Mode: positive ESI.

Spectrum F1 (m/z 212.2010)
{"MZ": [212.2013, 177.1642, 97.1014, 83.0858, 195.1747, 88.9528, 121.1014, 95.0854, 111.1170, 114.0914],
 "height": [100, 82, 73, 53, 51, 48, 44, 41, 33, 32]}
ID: The ion is C13H26NO+. (p = 0.99). It comes off at 7.1 min.
Peak formulas, by exact mass: 212.2013 precursor; 195.1747 C13H23O+; 177.1642 C13H21+; 114.0914 C6H12NO+; 111.1170 C8H15+; 97.1014 C7H13+; 95.0854 C7H11+; 83.0858 C6H11+

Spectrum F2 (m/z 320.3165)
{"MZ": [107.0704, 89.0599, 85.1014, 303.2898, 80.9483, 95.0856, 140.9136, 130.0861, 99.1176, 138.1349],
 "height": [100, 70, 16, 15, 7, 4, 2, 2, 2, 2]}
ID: Likely formula C18H38O3 ([M+NH4]+, ion C18H42NO3+). (p = 0.94). It comes off at 7.1 min.
Peak formulas, by exact mass: 303.2898 C18H39O3+; 107.0704 C4H11O3+; 85.1014 C6H13+
Chance of each structure for C18H38O3 [M+NH4]+: 25% 2-(2-tetradecoxyethoxy)ethanol, CCCCCCCCCCCCCCOCCOCCO; 4% CC(C)CCCCCCCCCCCOCCOCCO (in silico); 71% not listed

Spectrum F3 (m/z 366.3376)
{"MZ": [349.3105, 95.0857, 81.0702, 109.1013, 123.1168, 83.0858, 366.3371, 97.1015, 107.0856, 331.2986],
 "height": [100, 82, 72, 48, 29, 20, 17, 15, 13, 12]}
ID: The ion is C23H44NO2+. (p = 1.00). It comes off at 7.3 min.
Peak formulas, by exact mass: 366.3371 precursor; 349.3105 C23H41O2+; 331.2986 C23H39O+; 123.1168 C9H15+; 109.1013 C8H13+; 107.0856 C8H11+; 97.1015 C7H13+; 95.0857 C7H11+; 83.0858 C6H11+; 81.0702 C6H9+

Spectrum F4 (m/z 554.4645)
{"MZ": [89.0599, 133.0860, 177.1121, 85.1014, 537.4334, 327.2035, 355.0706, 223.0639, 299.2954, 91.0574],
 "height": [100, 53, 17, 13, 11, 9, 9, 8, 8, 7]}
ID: Likely formula C29H60O8 ([M+NH4]+, ion C29H64NO8+). Likely class: Organooxygen compounds. (p = 0.96). It comes off at 7.4 min.
Peak formulas, by exact mass: 299.2954 C19H39O2+; 85.1014 C6H13+
Chance of each structure for C29H60O8 [M+NH4]+: 48% CCCCCCCCCCCCCCCOCCOCCOCCOCCOCCOCCOCCO; 52% not listed

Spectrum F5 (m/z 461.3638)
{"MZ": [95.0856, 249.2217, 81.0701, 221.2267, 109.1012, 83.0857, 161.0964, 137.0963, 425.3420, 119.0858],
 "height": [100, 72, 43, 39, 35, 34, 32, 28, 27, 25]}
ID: The ion is C29H49O4+. (p = 0.98). It comes off at 7.2 min.
Peak formulas, by exact mass: 425.3420 C29H45O2+; 249.2217 C17H29O+; 221.2267 C16H29+; 161.0964 C11H13O+; 137.0963 C9H13O+; 119.0858 C9H11+; 109.1012 C8H13+; 95.0856 C7H11+; 83.0857 C6H11+; 81.0701 C6H9+

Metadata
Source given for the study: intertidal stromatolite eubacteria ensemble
Mass spectrometer: Q Exactive
Preparation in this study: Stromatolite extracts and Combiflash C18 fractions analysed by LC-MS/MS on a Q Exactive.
Setting: intertidal pool
Dataset: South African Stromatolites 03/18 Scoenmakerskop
